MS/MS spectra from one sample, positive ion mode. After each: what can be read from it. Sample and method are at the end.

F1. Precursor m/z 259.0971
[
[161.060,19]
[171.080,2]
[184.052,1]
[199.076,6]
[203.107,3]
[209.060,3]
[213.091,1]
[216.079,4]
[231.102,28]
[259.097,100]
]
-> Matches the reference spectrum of Yangonin. Formula C15H14O4, ion [M+H]+, structure COc1ccc(C=Cc2cc(OC)cc(=O)o2)cc1. Elutes at 18.8 min.
Peak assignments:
- 161.060 = C10H9O2+ (C5H6O2 lost)
- 171.080 = C12H11O+ (C3H4O3 lost)
- 199.076 = C13H11O2+ (C2H4O2 lost)
- 203.107 = C13H15O2+ (C2O2 lost)
- 209.060 = C14H9O2+ (CH6O2 lost)
- 213.091 = C14H13O2+ (CH2O2 lost)
- 216.079 = C13H12O3+•
- 231.102 = C14H15O3+ (CO lost)
- 259.097 = precursor

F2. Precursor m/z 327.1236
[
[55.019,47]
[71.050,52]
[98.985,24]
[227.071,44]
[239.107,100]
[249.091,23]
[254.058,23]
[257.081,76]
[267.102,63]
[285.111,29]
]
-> Composition C19H19O5+; not identified further. Elutes at 18.1 min.
Peak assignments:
- 55.019 = C3H3O+
- 71.050 = C4H7O+
- 227.071 = C14H11O3+
- 239.107 = C16H15O2+ (C3H4O3 lost)
- 249.091 = C17H13O2+ (C2H6O3 lost)
- 254.058 = C15H10O4+•
- 257.081 = C15H13O4+ (C4H6O lost)
- 267.102 = C17H15O3+ (C2H4O2 lost)

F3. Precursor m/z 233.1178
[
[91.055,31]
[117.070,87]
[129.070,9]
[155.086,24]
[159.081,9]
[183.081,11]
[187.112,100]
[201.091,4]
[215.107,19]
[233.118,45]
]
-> Putatively Dihydrokavain (C14H16O3, [M+H]+): COC1=CC(=O)OC(CCc2ccccc2)C1. Belongs to Kavalactones. Elutes at 18.4 min.
Peak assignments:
- 91.055 = C7H7+ benzyl/tropylium
- 117.070 = C9H9+
- 129.070 = C10H9+
- 155.086 = C12H11+ (C2H6O3 lost)
- 159.081 = C11H11O+ (C3H6O2 lost)
- 183.081 = C13H11O+ (CH6O2 lost)
- 187.112 = C13H15O+ (CH2O2 lost)
- 201.091 = C13H13O2+ (CH4O lost)
- 215.107 = C14H15O2+ (H2O lost)
- 233.118 = precursor

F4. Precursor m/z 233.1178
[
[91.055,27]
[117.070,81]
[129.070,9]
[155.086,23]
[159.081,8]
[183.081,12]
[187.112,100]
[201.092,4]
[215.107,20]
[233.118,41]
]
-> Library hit: Dihydrokavain; C14H16O3; [M+H]+; COC1=CC(=O)OC(CCc2ccccc2)C1. Compound class: Phenylpropanoids and polyketides > Kavalactones. Elutes at 18.7 min.
Peak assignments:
- 91.055 = C7H7+ benzyl/tropylium
- 117.070 = C9H9+
- 129.070 = C10H9+
- 155.086 = C12H11+ (C2H6O3 lost)
- 159.081 = C11H11O+ (C3H6O2 lost)
- 183.081 = C13H11O+ (CH6O2 lost)
- 187.112 = C13H15O+ (CH2O2 lost)
- 201.092 = C13H13O2+ (CH4O lost)
- 215.107 = C14H15O2+ (H2O lost)
- 233.118 = precursor

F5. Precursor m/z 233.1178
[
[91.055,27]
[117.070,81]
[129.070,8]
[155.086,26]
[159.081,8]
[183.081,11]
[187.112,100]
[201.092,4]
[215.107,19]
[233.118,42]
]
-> Neutral formula C14H16O3 ([M+H]+); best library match Dihydrokavain, SMILES COC1=CC(=O)OC(CCc2ccccc2)C1. Elutes at 18.8 min.
Peak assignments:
- 91.055 = C7H7+ benzyl/tropylium
- 117.070 = C9H9+
- 129.070 = C10H9+
- 155.086 = C12H11+ (C2H6O3 lost)
- 159.081 = C11H11O+ (C3H6O2 lost)
- 183.081 = C13H11O+ (CH6O2 lost)
- 187.112 = C13H15O+ (CH2O2 lost)
- 201.092 = C13H13O2+ (CH4O lost)
- 215.107 = C14H15O2+ (H2O lost)
- 233.118 = precursor

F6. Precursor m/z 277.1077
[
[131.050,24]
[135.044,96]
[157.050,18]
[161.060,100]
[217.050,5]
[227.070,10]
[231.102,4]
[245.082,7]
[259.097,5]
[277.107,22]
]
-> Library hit: 7,8-dihydromethysticin; C15H16O5; [M+H]+; COC1=CC(=O)OC(CCc2ccc3c(c2)OCO3)C1. (Phenylpropanoids and polyketides > Kavalactones). Elutes at 18.7 min.
Peak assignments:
- 131.050 = C9H7O+
- 135.044 = C8H7O2+ methylenedioxybenzyl or methoxybenzoyl
- 161.060 = C10H9O2+
- 217.050 = C12H9O4+ (C3H8O lost)
- 227.070 = C14H11O3+ (CH6O2 lost)
- 231.102 = C14H15O3+ (CH2O2 lost)
- 245.082 = C14H13O4+ (CH4O lost)
- 259.097 = C15H15O4+ (H2O lost)
- 277.107 = precursor

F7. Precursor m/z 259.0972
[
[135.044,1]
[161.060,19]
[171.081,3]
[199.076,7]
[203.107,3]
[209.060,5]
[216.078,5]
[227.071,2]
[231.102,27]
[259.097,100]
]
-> [M+H]+, C15H14O4, COc1ccc(C=Cc2cc(OC)cc(=O)o2)cc1, Yangonin [level 2]. Class: Phenylpropanoids and polyketides / Kavalactones. Elutes at 18.7 min.
Peak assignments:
- 135.044 = C8H7O2+
- 161.060 = C10H9O2+ (C5H6O2 lost)
- 171.081 = C12H11O+ (C3H4O3 lost)
- 199.076 = C13H11O2+ (C2H4O2 lost)
- 203.107 = C13H15O2+ (C2O2 lost)
- 209.060 = C14H9O2+ (CH6O2 lost)
- 216.078 = C13H12O3+•
- 227.071 = C14H11O3+ (CH4O lost)
- 231.102 = C14H15O3+ (CO lost)
- 259.097 = precursor

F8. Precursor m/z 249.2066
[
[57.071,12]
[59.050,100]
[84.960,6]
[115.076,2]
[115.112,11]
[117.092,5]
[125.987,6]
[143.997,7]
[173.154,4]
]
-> Composition C13H29O4+; not identified further. Likely class: Organooxygen compounds. Elutes at 18.2 min.
Peak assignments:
- 57.071 = C4H9+
- 59.050 = C3H7O+
- 115.112 = C7H15O+
- 117.092 = C6H13O2+
- 173.154 = C10H21O2+ (C3H8O2 lost)

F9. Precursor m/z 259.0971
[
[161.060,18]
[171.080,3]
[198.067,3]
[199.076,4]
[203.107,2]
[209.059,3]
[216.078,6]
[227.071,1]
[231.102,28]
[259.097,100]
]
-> Putatively Yangonin (C15H14O4, [M+H]+): COc1ccc(C=Cc2cc(OC)cc(=O)o2)cc1. (Phenylpropanoids and polyketides > Kavalactones). Elutes at 18.3 min.
Peak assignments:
- 161.060 = C10H9O2+ (C5H6O2 lost)
- 171.080 = C12H11O+ (C3H4O3 lost)
- 199.076 = C13H11O2+ (C2H4O2 lost)
- 203.107 = C13H15O2+ (C2O2 lost)
- 209.059 = C14H9O2+ (CH6O2 lost)
- 216.078 = C13H12O3+•
- 227.071 = C14H11O3+ (CH4O lost)
- 231.102 = C14H15O3+ (CO lost)
- 259.097 = precursor

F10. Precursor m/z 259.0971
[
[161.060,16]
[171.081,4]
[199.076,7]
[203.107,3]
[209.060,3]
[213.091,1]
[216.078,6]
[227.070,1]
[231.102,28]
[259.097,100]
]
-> Level 2: Yangonin | C15H14O4 | [M+H]+ | COc1ccc(C=Cc2cc(OC)cc(=O)o2)cc1. Elutes at 18.4 min.
Peak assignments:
- 161.060 = C10H9O2+ (C5H6O2 lost)
- 171.081 = C12H11O+ (C3H4O3 lost)
- 199.076 = C13H11O2+ (C2H4O2 lost)
- 203.107 = C13H15O2+ (C2O2 lost)
- 209.060 = C14H9O2+ (CH6O2 lost)
- 213.091 = C14H13O2+ (CH2O2 lost)
- 216.078 = C13H12O3+•
- 227.070 = C14H11O3+ (CH4O lost)
- 231.102 = C14H15O3+ (CO lost)
- 259.097 = precursor

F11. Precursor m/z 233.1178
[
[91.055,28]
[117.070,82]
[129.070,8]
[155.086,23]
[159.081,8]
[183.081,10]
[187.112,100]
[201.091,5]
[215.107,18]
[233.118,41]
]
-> C14H16O3, seen as [M+H]+. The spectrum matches Dihydrokavain, COC1=CC(=O)OC(CCc2ccccc2)C1 (MSI level 2). Elutes at 18.6 min.
Peak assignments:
- 91.055 = C7H7+ benzyl/tropylium
- 117.070 = C9H9+
- 129.070 = C10H9+
- 155.086 = C12H11+ (C2H6O3 lost)
- 159.081 = C11H11O+ (C3H6O2 lost)
- 183.081 = C13H11O+ (CH6O2 lost)
- 187.112 = C13H15O+ (CH2O2 lost)
- 201.091 = C13H13O2+ (CH4O lost)
- 215.107 = C14H15O2+ (H2O lost)
- 233.118 = precursor

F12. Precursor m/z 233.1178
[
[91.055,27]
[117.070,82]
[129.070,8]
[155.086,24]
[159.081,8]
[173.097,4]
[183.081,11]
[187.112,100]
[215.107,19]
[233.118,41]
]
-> Level 2: Dihydrokavain | C14H16O3 | [M+H]+ | COC1=CC(=O)OC(CCc2ccccc2)C1. Belongs to Kavalactones. Elutes at 18.2 min.
Peak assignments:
- 91.055 = C7H7+ benzyl/tropylium
- 117.070 = C9H9+
- 129.070 = C10H9+
- 155.086 = C12H11+ (C2H6O3 lost)
- 159.081 = C11H11O+ (C3H6O2 lost)
- 173.097 = C12H13O+ (C2H4O2 lost)
- 183.081 = C13H11O+ (CH6O2 lost)
- 187.112 = C13H15O+ (CH2O2 lost)
- 215.107 = C14H15O2+ (H2O lost)
- 233.118 = precursor

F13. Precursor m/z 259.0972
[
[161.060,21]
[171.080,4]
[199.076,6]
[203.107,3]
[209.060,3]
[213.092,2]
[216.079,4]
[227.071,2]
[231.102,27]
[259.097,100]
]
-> [M+H]+, C15H14O4, COc1ccc(C=Cc2cc(OC)cc(=O)o2)cc1, Yangonin [level 2]. (Phenylpropanoids and polyketides / Kavalactones). Elutes at 18.6 min.
Peak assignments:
- 161.060 = C10H9O2+ (C5H6O2 lost)
- 171.080 = C12H11O+ (C3H4O3 lost)
- 199.076 = C13H11O2+ (C2H4O2 lost)
- 203.107 = C13H15O2+ (C2O2 lost)
- 209.060 = C14H9O2+ (CH6O2 lost)
- 213.092 = C14H13O2+ (CH2O2 lost)
- 216.079 = C13H12O3+•
- 227.071 = C14H11O3+ (CH4O lost)
- 231.102 = C14H15O3+ (CO lost)
- 259.097 = precursor

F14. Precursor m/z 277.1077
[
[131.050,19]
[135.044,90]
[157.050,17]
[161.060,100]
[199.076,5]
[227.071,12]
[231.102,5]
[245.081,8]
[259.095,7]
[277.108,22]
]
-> [M+H]+, C15H16O5, COC1=CC(=O)OC(CCc2ccc3c(c2)OCO3)C1, 7,8-dihydromethysticin [level 2]. (Phenylpropanoids and polyketides > Kavalactones). Elutes at 18.3 min.
Peak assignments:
- 131.050 = C9H7O+
- 135.044 = C8H7O2+ methylenedioxybenzyl or methoxybenzoyl
- 161.060 = C10H9O2+
- 199.076 = C13H11O2+ (C2H6O3 lost)
- 227.071 = C14H11O3+ (CH6O2 lost)
- 231.102 = C14H15O3+ (CH2O2 lost)
- 245.081 = C14H13O4+ (CH4O lost)
- 277.108 = precursor

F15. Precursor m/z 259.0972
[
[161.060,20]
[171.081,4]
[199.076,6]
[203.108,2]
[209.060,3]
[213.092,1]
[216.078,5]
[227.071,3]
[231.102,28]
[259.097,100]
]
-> [M+H]+, C15H14O4, O(C)c1cc(C=Cc2ccc(OC)cc2)oc(=O)c1, Yangonin [level 2]. (Phenylpropanoids and polyketides > Kavalactones). Elutes at 18.5 min.
Peak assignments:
- 161.060 = C10H9O2+ (C5H6O2 lost)
- 171.081 = C12H11O+ (C3H4O3 lost)
- 199.076 = C13H11O2+ (C2H4O2 lost)
- 203.108 = C13H15O2+ (C2O2 lost)
- 209.060 = C14H9O2+ (CH6O2 lost)
- 213.092 = C14H13O2+ (CH2O2 lost)
- 216.078 = C13H12O3+•
- 227.071 = C14H11O3+ (CH4O lost)
- 231.102 = C14H15O3+ (CO lost)
- 259.097 = precursor

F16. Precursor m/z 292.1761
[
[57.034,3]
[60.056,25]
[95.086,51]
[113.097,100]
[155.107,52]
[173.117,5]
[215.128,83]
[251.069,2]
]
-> Composition C13H26NO6+; not identified further. Elutes at 18.7 min.
Peak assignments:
- 95.086 = C7H11+
- 113.097 = C7H13O+
- 155.107 = C9H15O2+
- 173.117 = C9H17O3+
- 215.128 = C11H19O4+ (C2H7NO2 lost)

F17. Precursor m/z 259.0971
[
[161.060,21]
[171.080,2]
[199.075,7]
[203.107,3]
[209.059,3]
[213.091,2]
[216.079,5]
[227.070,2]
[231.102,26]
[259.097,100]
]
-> Level 2: Yangonin | C15H14O4 | [M+H]+ | c1cc(C=Cc2cc(OC)cc(=O)o2)ccc1OC. Belongs to Kavalactones. Elutes at 18.1 min.
Peak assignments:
- 161.060 = C10H9O2+ (C5H6O2 lost)
- 171.080 = C12H11O+ (C3H4O3 lost)
- 199.075 = C13H11O2+ (C2H4O2 lost)
- 203.107 = C13H15O2+ (C2O2 lost)
- 213.091 = C14H13O2+ (CH2O2 lost)
- 216.079 = C13H12O3+•
- 227.070 = C14H11O3+ (CH4O lost)
- 231.102 = C14H15O3+ (CO lost)
- 259.097 = precursor

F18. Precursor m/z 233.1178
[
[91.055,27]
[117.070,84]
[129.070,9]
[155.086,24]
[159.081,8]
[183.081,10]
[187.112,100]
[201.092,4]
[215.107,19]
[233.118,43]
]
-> [M+H]+, C14H16O3, COC1=CC(=O)OC(CCc2ccccc2)C1, Dihydrokavain [level 2]. Belongs to Kavalactones. Elutes at 18.3 min.
Peak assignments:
- 91.055 = C7H7+ benzyl/tropylium
- 117.070 = C9H9+
- 129.070 = C10H9+
- 155.086 = C12H11+ (C2H6O3 lost)
- 159.081 = C11H11O+ (C3H6O2 lost)
- 183.081 = C13H11O+ (CH6O2 lost)
- 187.112 = C13H15O+ (CH2O2 lost)
- 201.092 = C13H13O2+ (CH4O lost)
- 215.107 = C14H15O2+ (H2O lost)
- 233.118 = precursor

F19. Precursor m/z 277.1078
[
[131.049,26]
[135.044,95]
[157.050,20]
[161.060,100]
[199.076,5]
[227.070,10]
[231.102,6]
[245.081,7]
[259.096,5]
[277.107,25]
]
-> Level 2: 7,8-dihydromethysticin | C15H16O5 | [M+H]+ | COC1=CC(=O)OC(CCc2ccc3c(c2)OCO3)C1. Elutes at 18.5 min.
Peak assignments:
- 131.049 = C9H7O+
- 135.044 = C8H7O2+ methylenedioxybenzyl or methoxybenzoyl
- 161.060 = C10H9O2+
- 199.076 = C13H11O2+ (C2H6O3 lost)
- 227.070 = C14H11O3+ (CH6O2 lost)
- 231.102 = C14H15O3+ (CH2O2 lost)
- 245.081 = C14H13O4+ (CH4O lost)
- 277.107 = precursor

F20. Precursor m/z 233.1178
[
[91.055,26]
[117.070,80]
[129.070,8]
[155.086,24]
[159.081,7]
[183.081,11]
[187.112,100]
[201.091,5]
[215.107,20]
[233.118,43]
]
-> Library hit: Dihydrokavain; C14H16O3; [M+H]+; COC1=CC(=O)OC(CCc2ccccc2)C1. Compound class: Kavalactones. Elutes at 18.5 min.
Peak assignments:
- 91.055 = C7H7+ benzyl/tropylium
- 117.070 = C9H9+
- 129.070 = C10H9+
- 155.086 = C12H11+ (C2H6O3 lost)
- 159.081 = C11H11O+ (C3H6O2 lost)
- 183.081 = C13H11O+ (CH6O2 lost)
- 187.112 = C13H15O+ (CH2O2 lost)
- 201.091 = C13H13O2+ (CH4O lost)
- 215.107 = C14H15O2+ (H2O lost)
- 233.118 = precursor

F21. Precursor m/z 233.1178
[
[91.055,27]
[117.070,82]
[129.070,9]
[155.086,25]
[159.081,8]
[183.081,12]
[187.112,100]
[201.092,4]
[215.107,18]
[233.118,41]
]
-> Putatively Dihydrokavain (C14H16O3, [M+H]+): COC1=CC(=O)OC(CCc2ccccc2)C1. Elutes at 18.1 min.
Peak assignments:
- 91.055 = C7H7+ benzyl/tropylium
- 117.070 = C9H9+
- 129.070 = C10H9+
- 155.086 = C12H11+ (C2H6O3 lost)
- 159.081 = C11H11O+ (C3H6O2 lost)
- 183.081 = C13H11O+ (CH6O2 lost)
- 187.112 = C13H15O+ (CH2O2 lost)
- 201.092 = C13H13O2+ (CH4O lost)
- 215.107 = C14H15O2+ (H2O lost)
- 233.118 = precursor

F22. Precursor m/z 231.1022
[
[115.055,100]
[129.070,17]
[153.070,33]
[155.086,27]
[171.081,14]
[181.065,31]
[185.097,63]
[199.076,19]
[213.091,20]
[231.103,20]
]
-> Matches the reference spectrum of Kawain. Formula C14H14O3, ion [M+H]+, structure c1cccc(C=CC2CC(OC)=CC(=O)O2)c1. Co-elutes with F17, which gives this ion as a fragment: possibly formed in the source. Elutes at 18.1 min.
Peak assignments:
- 115.055 = C9H7+
- 129.070 = C10H9+
- 153.070 = C12H9+ (C2H6O3 lost)
- 155.086 = C12H11+ (C2H4O3 lost)
- 171.081 = C12H11O+ (C2H4O2 lost)
- 181.065 = C13H9O+ (CH6O2 lost)
- 185.097 = C13H13O+ (CH2O2 lost)
- 199.076 = C13H11O2+ (CH4O lost)
- 213.091 = C14H13O2+ (H2O lost)
- 231.103 = precursor

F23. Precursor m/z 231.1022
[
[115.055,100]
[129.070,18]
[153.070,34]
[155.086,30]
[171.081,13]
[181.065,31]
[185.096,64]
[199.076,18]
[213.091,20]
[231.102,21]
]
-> [M+H]+ of Kawain (C14H14O3); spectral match. COC1=CC(=O)OC(C=Cc2ccccc2)C1. Elutes at 18.5 min.
Peak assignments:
- 115.055 = C9H7+
- 129.070 = C10H9+
- 153.070 = C12H9+ (C2H6O3 lost)
- 155.086 = C12H11+ (C2H4O3 lost)
- 171.081 = C12H11O+ (C2H4O2 lost)
- 181.065 = C13H9O+ (CH6O2 lost)
- 185.096 = C13H13O+ (CH2O2 lost)
- 199.076 = C13H11O2+ (CH4O lost)
- 213.091 = C14H13O2+ (H2O lost)
- 231.102 = precursor

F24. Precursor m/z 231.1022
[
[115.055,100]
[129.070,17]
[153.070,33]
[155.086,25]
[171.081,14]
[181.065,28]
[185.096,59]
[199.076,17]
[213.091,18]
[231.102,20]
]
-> Putatively Kawain (C14H14O3, [M+H]+): COC1=CC(=O)OC(C=Cc2ccccc2)C1. Compound class: Phenylpropanoids and polyketides > Kavalactones. Elutes at 18.6 min.
Peak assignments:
- 115.055 = C9H7+
- 129.070 = C10H9+
- 153.070 = C12H9+ (C2H6O3 lost)
- 155.086 = C12H11+ (C2H4O3 lost)
- 171.081 = C12H11O+ (C2H4O2 lost)
- 181.065 = C13H9O+ (CH6O2 lost)
- 185.096 = C13H13O+ (CH2O2 lost)
- 199.076 = C13H11O2+ (CH4O lost)
- 213.091 = C14H13O2+ (H2O lost)
- 231.102 = precursor

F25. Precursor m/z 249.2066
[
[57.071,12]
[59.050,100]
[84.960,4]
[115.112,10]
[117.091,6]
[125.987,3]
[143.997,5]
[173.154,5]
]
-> Composition C13H29O4+; not identified further. Likely class: Organooxygen compounds. Elutes at 18.3 min.
Peak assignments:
- 57.071 = C4H9+
- 59.050 = C3H7O+
- 115.112 = C7H15O+
- 117.091 = C6H13O2+
- 173.154 = C10H21O2+ (C3H8O2 lost)

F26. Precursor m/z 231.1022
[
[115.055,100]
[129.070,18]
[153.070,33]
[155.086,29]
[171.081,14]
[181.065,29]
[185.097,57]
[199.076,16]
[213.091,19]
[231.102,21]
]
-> Putatively Kawain (C14H14O3, [M+H]+): COC1=CC(=O)OC(C=Cc2ccccc2)C1. (Phenylpropanoids and polyketides > Kavalactones). Elutes at 18.3 min.
Peak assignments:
- 115.055 = C9H7+
- 129.070 = C10H9+
- 153.070 = C12H9+ (C2H6O3 lost)
- 155.086 = C12H11+ (C2H4O3 lost)
- 171.081 = C12H11O+ (C2H4O2 lost)
- 181.065 = C13H9O+ (CH6O2 lost)
- 185.097 = C13H13O+ (CH2O2 lost)
- 199.076 = C13H11O2+ (CH4O lost)
- 213.091 = C14H13O2+ (H2O lost)
- 231.102 = precursor

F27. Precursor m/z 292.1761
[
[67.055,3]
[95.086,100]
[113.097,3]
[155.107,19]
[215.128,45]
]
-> Likely formula C13H22O6 ([M+NH4]+, ion C13H26NO6+). Likely class: Carboxylic acids and derivatives. Elutes at 18.2 min.
Peak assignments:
- 95.086 = C7H11+
- 155.107 = C9H15O2+
- 215.128 = C11H19O4+ (C2H7NO2 lost)

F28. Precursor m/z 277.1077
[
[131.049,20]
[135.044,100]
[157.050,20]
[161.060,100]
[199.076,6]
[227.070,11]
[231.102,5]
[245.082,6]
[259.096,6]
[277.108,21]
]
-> [M+H]+, C15H16O5, COC1=CC(=O)OC(CCc2ccc3c(c2)OCO3)C1, 7,8-dihydromethysticin [level 2]. Elutes at 18.8 min.
Peak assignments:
- 131.049 = C9H7O+
- 135.044 = C8H7O2+ methylenedioxybenzyl or methoxybenzoyl
- 161.060 = C10H9O2+
- 199.076 = C13H11O2+ (C2H6O3 lost)
- 227.070 = C14H11O3+ (CH6O2 lost)
- 231.102 = C14H15O3+ (CH2O2 lost)
- 245.082 = C14H13O4+ (CH4O lost)
- 259.096 = C15H15O4+ (H2O lost)
- 277.108 = precursor

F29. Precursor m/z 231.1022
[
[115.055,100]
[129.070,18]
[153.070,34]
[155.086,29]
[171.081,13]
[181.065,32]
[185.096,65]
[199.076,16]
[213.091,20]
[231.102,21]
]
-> Putatively Kawain (C14H14O3, [M+H]+): COC1=CC(=O)OC(C=Cc2ccccc2)C1. Elutes at 18.4 min.
Peak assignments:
- 115.055 = C9H7+
- 129.070 = C10H9+
- 153.070 = C12H9+ (C2H6O3 lost)
- 155.086 = C12H11+ (C2H4O3 lost)
- 171.081 = C12H11O+ (C2H4O2 lost)
- 181.065 = C13H9O+ (CH6O2 lost)
- 185.096 = C13H13O+ (CH2O2 lost)
- 199.076 = C13H11O2+ (CH4O lost)
- 213.091 = C14H13O2+ (H2O lost)
- 231.102 = precursor

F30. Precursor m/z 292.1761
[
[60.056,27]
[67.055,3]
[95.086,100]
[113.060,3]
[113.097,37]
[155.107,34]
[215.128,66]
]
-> Likely formula C13H22O6 ([M+NH4]+, ion C13H26NO6+). Likely class: Carboxylic acids and derivatives. Elutes at 18.3 min.
Peak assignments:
- 95.086 = C7H11+
- 113.097 = C7H13O+
- 155.107 = C9H15O2+
- 215.128 = C11H19O4+ (C2H7NO2 lost)

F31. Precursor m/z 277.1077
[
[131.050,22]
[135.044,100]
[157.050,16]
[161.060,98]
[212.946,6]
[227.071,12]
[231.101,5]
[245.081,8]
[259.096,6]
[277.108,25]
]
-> Neutral formula C15H16O5 ([M+H]+); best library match 7,8-dihydromethysticin, SMILES COC1=CC(=O)OC(CCc2ccc3c(c2)OCO3)C1. Class: Kavalactones. Elutes at 18.1 min.
Peak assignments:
- 131.050 = C9H7O+
- 135.044 = C8H7O2+ methylenedioxybenzyl or methoxybenzoyl
- 161.060 = C10H9O2+
- 227.071 = C14H11O3+ (CH6O2 lost)
- 231.101 = C14H15O3+ (CH2O2 lost)
- 245.081 = C14H13O4+ (CH4O lost)
- 259.096 = C15H15O4+ (H2O lost)
- 277.108 = precursor

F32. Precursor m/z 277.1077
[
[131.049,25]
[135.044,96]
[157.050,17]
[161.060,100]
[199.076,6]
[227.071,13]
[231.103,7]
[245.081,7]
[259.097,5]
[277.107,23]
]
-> Putatively 7,8-dihydromethysticin (C15H16O5, [M+H]+): O1COc2ccc(CCC3CC(OC)=CC(=O)O3)cc21. Elutes at 18.4 min.
Peak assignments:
- 131.049 = C9H7O+
- 135.044 = C8H7O2+ methylenedioxybenzyl or methoxybenzoyl
- 161.060 = C10H9O2+
- 199.076 = C13H11O2+ (C2H6O3 lost)
- 227.071 = C14H11O3+ (CH6O2 lost)
- 231.103 = C14H15O3+ (CH2O2 lost)
- 245.081 = C14H13O4+ (CH4O lost)
- 259.097 = C15H15O4+ (H2O lost)
- 277.107 = precursor

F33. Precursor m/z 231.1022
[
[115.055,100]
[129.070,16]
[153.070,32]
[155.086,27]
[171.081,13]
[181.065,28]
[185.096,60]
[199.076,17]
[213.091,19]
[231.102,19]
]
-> [M+H]+ of Kawain (C14H14O3); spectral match. COC1=CC(=O)OC(C=Cc2ccccc2)C1. Compound class: Phenylpropanoids and polyketides / Kavalactones. Elutes at 18.2 min.
Peak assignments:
- 115.055 = C9H7+
- 129.070 = C10H9+
- 153.070 = C12H9+ (C2H6O3 lost)
- 155.086 = C12H11+ (C2H4O3 lost)
- 171.081 = C12H11O+ (C2H4O2 lost)
- 181.065 = C13H9O+ (CH6O2 lost)
- 185.096 = C13H13O+ (CH2O2 lost)
- 199.076 = C13H11O2+ (CH4O lost)
- 213.091 = C14H13O2+ (H2O lost)
- 231.102 = precursor

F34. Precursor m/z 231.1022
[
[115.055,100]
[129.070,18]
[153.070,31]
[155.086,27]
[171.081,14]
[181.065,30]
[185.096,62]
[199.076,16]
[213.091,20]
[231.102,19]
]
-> Level 2: Kawain | C14H14O3 | [M+H]+ | COC1=CC(=O)OC(C=Cc2ccccc2)C1. Class: Kavalactones. Elutes at 18.8 min.
Peak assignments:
- 115.055 = C9H7+
- 129.070 = C10H9+
- 153.070 = C12H9+ (C2H6O3 lost)
- 155.086 = C12H11+ (C2H4O3 lost)
- 171.081 = C12H11O+ (C2H4O2 lost)
- 181.065 = C13H9O+ (CH6O2 lost)
- 185.096 = C13H13O+ (CH2O2 lost)
- 199.076 = C13H11O2+ (CH4O lost)
- 213.091 = C14H13O2+ (H2O lost)
- 231.102 = precursor

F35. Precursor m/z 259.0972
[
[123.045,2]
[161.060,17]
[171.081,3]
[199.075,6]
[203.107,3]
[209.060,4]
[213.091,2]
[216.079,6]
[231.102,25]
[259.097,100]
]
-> Putatively Yangonin (C15H14O4, [M+H]+): COc1ccc(C=Cc2cc(OC)cc(=O)o2)cc1. Elutes at 18.2 min.
Peak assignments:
- 123.045 = C7H7O2+
- 161.060 = C10H9O2+ (C5H6O2 lost)
- 171.081 = C12H11O+ (C3H4O3 lost)
- 199.075 = C13H11O2+ (C2H4O2 lost)
- 203.107 = C13H15O2+ (C2O2 lost)
- 209.060 = C14H9O2+ (CH6O2 lost)
- 213.091 = C14H13O2+ (CH2O2 lost)
- 216.079 = C13H12O3+•
- 231.102 = C14H15O3+ (CO lost)
- 259.097 = precursor

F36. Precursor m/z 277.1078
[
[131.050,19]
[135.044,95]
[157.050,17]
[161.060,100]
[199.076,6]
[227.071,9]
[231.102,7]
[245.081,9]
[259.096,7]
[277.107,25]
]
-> Level 2: 7,8-dihydromethysticin | C15H16O5 | [M+H]+ | C1(=O)C=C(OC)CC(CCc2ccc3c(c2)OCO3)O1. Elutes at 18.6 min.
Peak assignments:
- 131.050 = C9H7O+
- 135.044 = C8H7O2+ methylenedioxybenzyl or methoxybenzoyl
- 161.060 = C10H9O2+
- 199.076 = C13H11O2+ (C2H6O3 lost)
- 227.071 = C14H11O3+ (CH6O2 lost)
- 231.102 = C14H15O3+ (CH2O2 lost)
- 245.081 = C14H13O4+ (CH4O lost)
- 259.096 = C15H15O4+ (H2O lost)
- 277.107 = precursor

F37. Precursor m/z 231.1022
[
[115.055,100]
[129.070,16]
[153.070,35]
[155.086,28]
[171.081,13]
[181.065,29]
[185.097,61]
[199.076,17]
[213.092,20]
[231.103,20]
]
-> Kawain, C14H14O3, [M+H]+, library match (level 2). SMILES COC1=CC(=O)OC(C=Cc2ccccc2)C1. Elutes at 18.7 min.
Peak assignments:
- 115.055 = C9H7+
- 129.070 = C10H9+
- 153.070 = C12H9+ (C2H6O3 lost)
- 155.086 = C12H11+ (C2H4O3 lost)
- 171.081 = C12H11O+ (C2H4O2 lost)
- 181.065 = C13H9O+ (CH6O2 lost)
- 185.097 = C13H13O+ (CH2O2 lost)
- 199.076 = C13H11O2+ (CH4O lost)
- 213.092 = C14H13O2+ (H2O lost)
- 231.103 = precursor

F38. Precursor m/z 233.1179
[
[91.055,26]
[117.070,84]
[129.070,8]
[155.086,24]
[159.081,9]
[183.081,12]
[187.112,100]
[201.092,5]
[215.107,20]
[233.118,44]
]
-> [M+H]+, C14H16O3, COC1=CC(=O)OC(CCc2ccccc2)C1, Dihydrokavain [level 2]. Elutes at 18.5 min.
Peak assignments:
- 91.055 = C7H7+ benzyl/tropylium
- 117.070 = C9H9+
- 129.070 = C10H9+
- 155.086 = C12H11+ (C2H6O3 lost)
- 159.081 = C11H11O+ (C3H6O2 lost)
- 183.081 = C13H11O+ (CH6O2 lost)
- 187.112 = C13H15O+ (CH2O2 lost)
- 201.092 = C13H13O2+ (CH4O lost)
- 215.107 = C14H15O2+ (H2O lost)
- 233.118 = precursor

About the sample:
Organism: Piper betle
Acquired on: Q Exactive
Material: leaf
Project: Chemotyping of leaf and stem of 5 species of the genus Piper
Keywords: piper
